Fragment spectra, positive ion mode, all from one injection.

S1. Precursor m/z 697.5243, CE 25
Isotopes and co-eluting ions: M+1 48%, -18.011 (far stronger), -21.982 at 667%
86.0968, int 19 <C5H12N+>
146.9816, int 16 <C2H5NaO4P+>
492.4763, int 3
514.4590, int 100 <C32H61NNaO2+>
638.4504, int 91 <C34H66NNaO6P+>
697.5246, int 40 <C37H75N2NaO6P+ precursor>
[M+Na]+ of SM 32:1;O2, C37H75N2O6P. Estimated probability 0.97. Observed at 8.0 min.

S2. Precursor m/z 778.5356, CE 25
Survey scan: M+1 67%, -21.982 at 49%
86.0968, int 4 <C5H12N+>
184.0729, int 100 <C5H15NO4P+>
778.5410, int 5 <C44H77NO8P+ precursor>
Fragments are those of a phosphatidylcholine. Mass fits PC 36:6, C44H76NO8P, as [M+H]+. Observed at 8.1 min.

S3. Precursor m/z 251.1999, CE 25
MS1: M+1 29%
79.0546, int 5 <C6H7+>
81.0702, int 10 <C6H9+>
85.0652, int 3 <C5H9O+>
85.1016, int 4 <C6H13+>
93.0702, int 7 <C7H9+>
95.0495, int 4 <C6H7O+>
95.0859, int 12 <C7H11+>
97.0650, int 6 <C6H9O+>
99.0809, int 5 <C6H11O+>
107.0857, int 9 <C8H11+>
109.1014, int 7 <C8H13+>
113.0962, int 6 <C7H13O+>
119.0856, int 7 <C9H11+>
121.0652, int 3 <C8H9O+>
121.1012, int 12 <C9H13+>
123.0805, int 4 <C8H11O+>
123.1169, int 4 <C9H15+>
127.1119, int 6 <C8H15O+>
131.0853, int 4 <C10H11+>
133.1012, int 9 <C10H13+>
135.0804, int 9 <C9H11O+>
135.1168, int 8 <C10H15+>
139.0754, int 3 <C8H11O2+>
141.1271, int 6 <C9H17O+>
145.1012, int 4
147.1165, int 5 <C11H15+>
149.0963, int 4 <C10H13O+>
149.1326, int 4 <C11H17+>
153.0911, int 3 <C9H13O2+>
155.1425, int 3 <C10H19O+>
159.1166, int 5
167.1429, int 4 <C11H19O+>
191.1792, int 5 <C14H23+>
215.1791, int 20 <C16H23+>
233.1897, int 24 <C16H25O+>
251.2001, int 100 <C16H27O2+ precursor>
Ion formula C16H27O2+; adduct and structure open. Estimated probability 1.00. Observed at 8.1 min.

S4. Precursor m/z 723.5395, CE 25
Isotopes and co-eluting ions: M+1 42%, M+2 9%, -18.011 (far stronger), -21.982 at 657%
86.0968, int 16 <C5H12N+>
146.9815, int 12 <C2H5NaO4P+>
184.0731, int 5
450.2969, int 3
476.3136, int 3
500.4814, int 2
540.4741, int 100 <C34H63NNaO2+>
664.4665, int 71 <C36H68NNaO6P+>
723.5394, int 34 <C39H77N2NaO6P+ precursor>
[M+Na]+ of SM 34:2;O2, C39H77N2O6P. Estimated probability 0.99. Observed at 8.1 min.

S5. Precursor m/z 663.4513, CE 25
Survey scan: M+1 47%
184.0730, int 10
383.1401, int 2 <C22H24O4P+>
439.2029, int 21 <C26H32O4P+>
495.2649, int 100 <C30H40O4P+>
551.3274, int 72 <C34H48O4P+>
607.3904, int 44 <C38H56O4P+>
663.4482, int 14 <C42H64O4P+ precursor>
Level 2: Tris(2,4-di-tert-butylphenyl)phosphate | C42H63O4P | [M+H]+ | CC(C)(C)c1ccc(OP(=O)(Oc2ccc(C(C)(C)C)cc2C(C)(C)C)Oc2ccc(C(C)(C)C)cc2C(C)(C)C)c(C(C)(C)C)c1 No standard was run, so an isomer is possible. Compound class: Organic acids and derivatives > Organic phosphoric acids and derivatives. Observed at 8.1 min.

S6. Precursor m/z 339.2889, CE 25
79.0547, int 1 <C6H7+>
81.0703, int 8 <C6H9+>
83.0860, int 11 <C6H11+>
85.0653, int 1 <C5H9O+>
85.1017, int 2 <C6H13+>
93.0701, int 3 <C7H9+>
95.0858, int 12 <C7H11+>
97.0649, int 2 <C6H9O+>
97.1015, int 9 <C7H13+>
98.1052, int 1
107.0856, int 2 <C8H11+>
109.1013, int 7 <C8H13+>
111.0806, int 2 <C7H11O+>
111.1171, int 4 <C8H15+>
121.1012, int 7 <C9H13+>
123.1168, int 3 <C9H15+>
125.0960, int 2 <C8H13O+>
125.1324, int 1 <C9H17+>
127.1120, int 1 <C8H15O+>
135.1166, int 7 <C10H15+>
137.1325, int 1 <C10H17+>
139.1114, int 2 <C9H15O+>
149.1324, int 4 <C11H17+>
151.1479, int 1 <C11H19+>
153.1275, int 1 <C10H17O+>
163.1478, int 2 <C12H19+>
165.1635, int 1 <C12H21+>
167.1428, int 1 <C11H19O+>
177.1626, int 1
191.1796, int 1 <C14H23+>
247.2425, int 3 <C18H31+>
265.2527, int 3 <C18H33O+>
279.2318, int 1 <C18H31O2+>
304.3072, int 2
322.3185, int 3
339.2892, int 100 <C21H39O3+ precursor>
Ion formula C21H39O3+; adduct and structure open. Class: Glycerolipids. Possibly formed in the source. Estimated probability 1.00. Observed at 8.1 min.

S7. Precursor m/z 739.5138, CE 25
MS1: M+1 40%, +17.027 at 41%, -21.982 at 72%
86.0968, int 36 <C5H12N+>
104.1072, int 6 <C5H14NO+>
146.9815, int 7
162.9554, int 72 <C2H5KO4P+>
184.0730, int 84
185.0765, int 11
206.0546, int 4
304.2597, int 3
362.1551, int 8
438.0593, int 4
556.4467, int 25
615.5021, int 2
680.4402, int 100 <C36H68KNO6P+>
739.5140, int 58 <C39H77KN2O6P+ precursor>
[M+K]+ of SM 34:2;O2, C39H77N2O6P. This ion alone may not settle the call. Estimated probability 0.91. Observed at 8.1 min.

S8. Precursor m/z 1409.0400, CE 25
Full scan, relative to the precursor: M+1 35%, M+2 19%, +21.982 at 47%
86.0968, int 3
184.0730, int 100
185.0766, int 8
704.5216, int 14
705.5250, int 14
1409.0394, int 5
Unassigned. Observed at 8.1 min.

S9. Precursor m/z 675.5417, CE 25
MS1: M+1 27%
86.0968, int 2
184.0729, int 100 <C5H15NO4P+>
Likely formula C37H75N2O6P ([M+H]+, ion C37H76N2O6P+). Estimated probability 0.96. Observed at 8.1 min.

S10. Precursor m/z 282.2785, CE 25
81.0702, int 6 <C6H9+>
83.0859, int 9 <C6H11+>
85.1013, int 2 <C6H13+>
86.0602, int 2 <C4H8NO+>
93.0698, int 1 <C7H9+>
95.0859, int 6 <C7H11+>
97.0650, int 3 <C6H9O+>
97.1014, int 11 <C7H13+>
100.0758, int 3 <C5H10NO+>
107.0857, int 3 <C8H11+>
109.1012, int 5 <C8H13+>
111.0805, int 4 <C7H11O+>
111.1170, int 7 <C8H15+>
114.0915, int 5 <C6H12NO+>
121.1008, int 5 <C9H13+>
123.1169, int 3 <C9H15+>
125.0962, int 3 <C8H13O+>
125.1323, int 2 <C9H17+>
128.1070, int 5 <C7H14NO+>
135.1166, int 7 <C10H15+>
137.1320, int 2 <C10H17+>
139.1113, int 2 <C9H15O+>
142.1226, int 2 <C8H16NO+>
149.1324, int 5 <C11H17+>
151.1478, int 2 <C11H19+>
156.1378, int 2 <C9H18NO+>
163.1477, int 4
170.1536, int 2 <C10H20NO+>
177.1633, int 2
191.1790, int 2
198.1854, int 1 <C12H24NO+>
212.2011, int 1 <C13H26NO+>
247.1679, int 2
247.2417, int 17 <C18H31+>
265.2518, int 16
282.2784, int 100 <C18H36NO+ precursor>
Ion formula C18H36NO+; adduct and structure open. Class: Fatty Acyls. Estimated probability 0.99. Observed at 8.1 min.

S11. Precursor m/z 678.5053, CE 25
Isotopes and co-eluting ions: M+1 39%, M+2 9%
86.0968, int 3
184.0730, int 100 <C5H15NO4P+>
678.5064, int 4 <C36H73NO8P+ precursor>
Likely formula C36H72NO8P ([M+H]+, ion C36H73NO8P+). Class: Glycerophospholipids. Estimated probability 1.00. Observed at 8.0 min.

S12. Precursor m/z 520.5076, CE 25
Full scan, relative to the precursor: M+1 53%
79.0546, int 3
81.0703, int 6 <C6H9+>
83.0858, int 7 <C6H11+>
85.1013, int 2
89.0598, int 4
93.0699, int 4
95.0856, int 6 <C7H11+>
97.1014, int 8 <C7H13+>
107.0855, int 3
109.1012, int 5 <C8H13+>
111.1169, int 4
121.1011, int 8 <C9H13+>
133.0861, int 2
135.1166, int 5 <C10H15+>
184.0741, int 4
247.2422, int 2
252.2686, int 8 <C17H34N+>
256.2637, int 6 <C16H34NO+>
262.2525, int 4 <C18H32N+>
263.2564, int 8
264.2682, int 95 <C18H34N+>
280.2627, int 35
282.2790, int 17 <C18H36NO+>
299.0636, int 3
300.0610, int 2
502.4966, int 100
520.5091, int 94 <C34H66NO2+ precursor>
Lipid: Cer 18:1;O2/16:0 (C34H67NO3, [M+H-H2O]+). Observed at 8.0 min.

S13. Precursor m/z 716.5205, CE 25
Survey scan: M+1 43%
86.0968, int 4 <C5H12N+>
162.9554, int 4
184.0729, int 100 <C5H15NO4P+>
657.3873, int 4
Ion formula C39H75NO8P+; adduct and structure open. Class: Glycerophospholipids. Estimated probability 0.96. Observed at 8.0 min.

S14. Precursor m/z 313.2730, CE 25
81.0704, int 6 <C6H9+>
83.0860, int 6 <C6H11+>
85.0651, int 1 <C5H9O+>
85.1015, int 9 <C6H13+>
89.0598, int 1
95.0858, int 10 <C7H11+>
97.1014, int 4 <C7H13+>
99.0805, int 1 <C6H11O+>
103.0757, int 1 <C5H11O2+>
109.1013, int 7 <C8H13+>
111.0801, int 1 <C7H11O+>
111.1167, int 2 <C8H15+>
113.0961, int 1 <C7H13O+>
121.1012, int 2 <C9H13+>
123.1168, int 4 <C9H15+>
127.1117, int 1 <C8H15O+>
135.1163, int 1 <C10H15+>
137.0962, int 1 <C9H13O+>
137.1321, int 3 <C10H17+>
139.1115, int 1 <C9H15O+>
147.1164, int 1 <C11H15+>
149.1316, int 1
151.1113, int 1 <C10H15O+>
151.1477, int 2 <C11H19+>
217.1951, int 3 <C16H25+>
225.2216, int 2 <C15H29O+>
235.2049, int 2 <C16H27O+>
236.8783, int 1
239.2374, int 4 <C16H31O+>
248.9009, int 1
253.2163, int 2 <C16H29O2+>
257.2467, int 5
271.2261, int 10 <C16H31O3+>
277.2156, int 1
295.2265, int 1
313.2731, int 100 <C19H37O3+ precursor>
Ion formula C19H37O3+; adduct and structure open. Possibly formed in the source. Estimated probability 1.00. Observed at 8.1 min.

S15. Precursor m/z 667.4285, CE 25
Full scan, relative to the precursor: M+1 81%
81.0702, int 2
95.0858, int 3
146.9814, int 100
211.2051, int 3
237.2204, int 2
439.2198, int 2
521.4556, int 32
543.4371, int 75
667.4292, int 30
Not annotated. Observed at 8.1 min.

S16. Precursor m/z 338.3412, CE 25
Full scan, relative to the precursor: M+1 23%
81.0703, int 13 <C6H9+>
83.0859, int 19 <C6H11+>
85.1016, int 5 <C6H13+>
93.0699, int 2 <C7H9+>
95.0859, int 13 <C7H11+>
97.0649, int 4 <C6H9O+>
97.1014, int 18 <C7H13+>
100.0756, int 5 <C5H10NO+>
107.0859, int 4 <C8H11+>
109.1013, int 10 <C8H13+>
111.0807, int 5 <C7H11O+>
111.1169, int 10 <C8H15+>
114.0913, int 7 <C6H12NO+>
121.1013, int 8 <C9H13+>
123.1166, int 6 <C9H15+>
125.0964, int 4 <C8H13O+>
125.1328, int 5 <C9H17+>
128.1070, int 6 <C7H14NO+>
135.1166, int 10 <C10H15+>
137.1326, int 3 <C10H17+>
139.1113, int 3 <C9H15O+>
142.1223, int 4 <C8H16NO+>
149.1320, int 8 <C11H17+>
156.1376, int 3 <C9H18NO+>
163.1482, int 6 <C12H19+>
170.1537, int 3 <C10H20NO+>
177.1637, int 3 <C13H21+>
184.1687, int 4
191.1790, int 3
198.1846, int 3 <C12H24NO+>
219.2098, int 3
247.2413, int 3
265.2521, int 2 <C18H33O+>
303.3041, int 23 <C22H39+>
321.3145, int 28 <C22H41O+>
338.3410, int 100 <C22H44NO+ precursor>
Ion formula C22H44NO+; adduct and structure open. Class: Fatty Acyls. Estimated probability 1.00. Observed at 8.1 min.

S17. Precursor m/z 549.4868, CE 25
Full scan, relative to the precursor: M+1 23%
79.0545, int 1 <C6H7+>
81.0703, int 13 <C6H9+>
83.0859, int 13 <C6H11+>
85.0649, int 1
85.1015, int 8 <C6H13+>
93.0702, int 2 <C7H9+>
95.0858, int 18 <C7H11+>
97.0647, int 1
97.1014, int 9 <C7H13+>
99.0807, int 1
99.1170, int 1
107.0860, int 2 <C8H11+>
109.1013, int 11 <C8H13+>
111.0806, int 1 <C7H11O+>
111.1170, int 5 <C8H15+>
113.0958, int 1
121.1012, int 8 <C9H13+>
123.1167, int 7 <C9H15+>
125.1323, int 1 <C9H17+>
135.1167, int 7 <C10H15+>
137.1324, int 5 <C10H17+>
139.1116, int 1
149.1322, int 3 <C11H17+>
151.1478, int 2 <C11H19+>
153.1268, int 1 <C10H17O+>
163.1476, int 1 <C12H19+>
165.1631, int 1
184.0729, int 1
211.2050, int 1 <C14H27O+>
219.2104, int 3 <C16H27+>
221.2262, int 1 <C16H29+>
237.2209, int 8 <C16H29O+>
239.2367, int 7 <C16H31O+>
265.2529, int 1 <C18H33O+>
344.8981, int 1
549.4866, int 100 <C35H65O4+ precursor>
Likely formula C35H66O5 ([M+H-H2O]+, ion C35H65O4+). Class: Glycerolipids. Estimated probability 0.92. Observed at 8.1 min.

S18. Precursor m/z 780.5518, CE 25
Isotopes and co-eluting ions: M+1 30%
86.0968, int 3
184.0729, int 100 <C5H15NO4P+>
780.5547, int 5 <C44H79NO8P+ precursor>
Likely formula C44H78NO8P ([M+H]+, ion C44H79NO8P+). Class: Glycerophospholipids. Estimated probability 1.00. Observed at 8.1 min.

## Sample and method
Sample origin: Homo sapiens
MS platform: ABI Sciex 6600 TripleTOF
Genotype: circLARP2 knockout
Strain: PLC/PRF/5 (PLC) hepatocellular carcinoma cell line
Material: Cultured cells
Sample: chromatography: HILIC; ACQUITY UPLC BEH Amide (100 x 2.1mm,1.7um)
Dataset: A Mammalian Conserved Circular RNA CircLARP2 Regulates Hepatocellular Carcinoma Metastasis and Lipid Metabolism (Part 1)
